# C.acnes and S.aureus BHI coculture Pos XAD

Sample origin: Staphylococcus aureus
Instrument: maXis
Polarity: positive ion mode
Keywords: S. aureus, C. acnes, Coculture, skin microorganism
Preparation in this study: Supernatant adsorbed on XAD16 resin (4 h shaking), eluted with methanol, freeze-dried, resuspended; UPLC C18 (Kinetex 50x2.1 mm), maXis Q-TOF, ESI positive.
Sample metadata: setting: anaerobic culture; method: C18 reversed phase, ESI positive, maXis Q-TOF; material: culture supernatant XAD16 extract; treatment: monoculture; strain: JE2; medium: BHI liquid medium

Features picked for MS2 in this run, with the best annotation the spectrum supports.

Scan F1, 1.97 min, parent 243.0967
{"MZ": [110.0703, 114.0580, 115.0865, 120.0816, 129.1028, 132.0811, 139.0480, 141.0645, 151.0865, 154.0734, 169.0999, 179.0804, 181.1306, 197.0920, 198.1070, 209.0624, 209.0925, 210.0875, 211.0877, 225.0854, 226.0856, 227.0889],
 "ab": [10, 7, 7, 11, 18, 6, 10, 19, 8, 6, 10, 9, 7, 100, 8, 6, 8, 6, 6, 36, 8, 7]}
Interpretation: Ion formula C10H15N2O5+; adduct and structure open. Likely class: Carboxylic acids and derivatives.
Peak formulas, by exact mass: 115.0865 C5H11N2O+; 132.0811 C9H10N+; 141.0645 C6H9N2O2+; 151.0865 C8H11N2O+; 179.0804 C9H11N2O2+; 197.0920 C9H13N2O3+; 225.0854 C10H13N2O4+

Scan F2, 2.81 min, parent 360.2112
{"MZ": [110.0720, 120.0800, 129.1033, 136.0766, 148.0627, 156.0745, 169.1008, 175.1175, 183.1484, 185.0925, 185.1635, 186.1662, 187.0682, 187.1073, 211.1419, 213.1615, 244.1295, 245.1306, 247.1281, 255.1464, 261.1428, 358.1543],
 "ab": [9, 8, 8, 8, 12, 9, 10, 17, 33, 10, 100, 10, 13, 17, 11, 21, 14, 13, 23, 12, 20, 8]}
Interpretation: Ion formula C16H30N3O6+; adduct and structure open.
Peak formulas, by exact mass: 120.0800 C8H10N+; 148.0627 C8H8N2O+•; 169.1008 C13H13+; 183.1484 C10H19N2O+; 185.1635 C10H21N2O+; 187.1073 C8H15N2O3+; 247.1281 C10H19N2O5+; 255.1464 C13H21NO4+•; 261.1428 C11H21N2O5+

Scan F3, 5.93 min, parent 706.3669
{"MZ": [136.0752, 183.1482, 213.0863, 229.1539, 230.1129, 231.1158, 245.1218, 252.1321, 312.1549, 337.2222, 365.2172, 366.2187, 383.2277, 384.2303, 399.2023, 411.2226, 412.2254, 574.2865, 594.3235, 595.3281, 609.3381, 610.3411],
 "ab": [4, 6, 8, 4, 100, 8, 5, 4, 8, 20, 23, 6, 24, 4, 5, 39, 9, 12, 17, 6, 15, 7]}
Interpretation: Level 4: C38H46F3N7O3 | [M+H]+.
Peak formulas, by exact mass: 136.0752 C8H10NO+; 183.1482 C10H19N2O+; 213.0863 C10H9N6+; 229.1539 C11H21N2O3+; 245.1218 C7H16F3N4O2+; 337.2222 C17H29N4O3+; 365.2172 C21H28F3N2+; 399.2023 C24H26F3N2+; 609.3381 C35H44F3N4O2+

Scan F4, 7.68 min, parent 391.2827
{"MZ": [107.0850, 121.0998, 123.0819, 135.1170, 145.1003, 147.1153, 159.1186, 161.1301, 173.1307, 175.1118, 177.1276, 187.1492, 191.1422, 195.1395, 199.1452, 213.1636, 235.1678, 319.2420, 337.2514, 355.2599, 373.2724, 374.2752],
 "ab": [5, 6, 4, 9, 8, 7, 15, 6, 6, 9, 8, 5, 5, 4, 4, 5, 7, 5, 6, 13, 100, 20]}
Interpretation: Ion formula C24H39O4+; adduct and structure open. Likely class: Steroids and steroid derivatives.
Peak formulas, by exact mass: 107.0850 C8H11+; 121.0998 C9H13+; 135.1170 C10H15+; 145.1003 C11H13+; 147.1153 C11H15+; 175.1118 C12H15O+; 177.1276 C12H17O+; 191.1422 C13H19O+; 213.1636 C16H21+; 235.1678 C15H23O2+; 319.2420 C24H31+; 337.2514 C24H33O+; 355.2599 C24H35O2+; 373.2724 C24H37O3+

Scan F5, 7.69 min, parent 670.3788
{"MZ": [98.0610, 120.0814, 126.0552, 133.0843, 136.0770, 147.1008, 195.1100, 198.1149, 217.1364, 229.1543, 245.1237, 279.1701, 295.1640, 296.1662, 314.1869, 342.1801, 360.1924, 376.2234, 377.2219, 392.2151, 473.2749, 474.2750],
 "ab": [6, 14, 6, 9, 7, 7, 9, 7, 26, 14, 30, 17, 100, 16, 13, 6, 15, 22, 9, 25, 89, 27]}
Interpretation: C35H52N5O8+; most likely C35H51N5O8 as [M+H]+. No structure assigned. Likely class: Polypeptides.
Peak formulas, by exact mass: 126.0552 C6H8NO2+; 147.1008 C7H15O3+; 229.1543 C11H21N2O3+; 245.1237 C9H17N4O4+; 279.1701 C15H23N2O3+; 295.1640 C15H23N2O4+; 314.1869 C20H26O3+•; 342.1801 C19H24N3O3+; 377.2219 C24H29N2O2+; 392.2151 C20H30N3O5+; 473.2749 C25H37N4O5+

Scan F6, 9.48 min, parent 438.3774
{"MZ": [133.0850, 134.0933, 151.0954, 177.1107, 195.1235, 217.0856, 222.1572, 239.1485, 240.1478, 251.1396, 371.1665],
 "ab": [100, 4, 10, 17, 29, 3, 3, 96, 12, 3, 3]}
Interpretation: C23H52NO6+; most likely C23H48O6 as [M+NH4]+. No structure assigned. Likely class: Organooxygen compounds.
Candidates for C23H48O6 [M+NH4]+, with the chance of each: 2-[2-[2-[2-(2-tridecoxyethoxy)ethoxy]ethoxy]ethoxy]ethanol, CCCCCCCCCCCCCOCCOCCOCCOCCOCCO: 0.13; CCCCCCCCCCCC(C)OCCOCCOCCOCCOCCO (in silico): 0.12; none of these: 0.75
Peak formulas, by exact mass: 151.0954 C6H15O4+; 239.1485 C10H23O6+
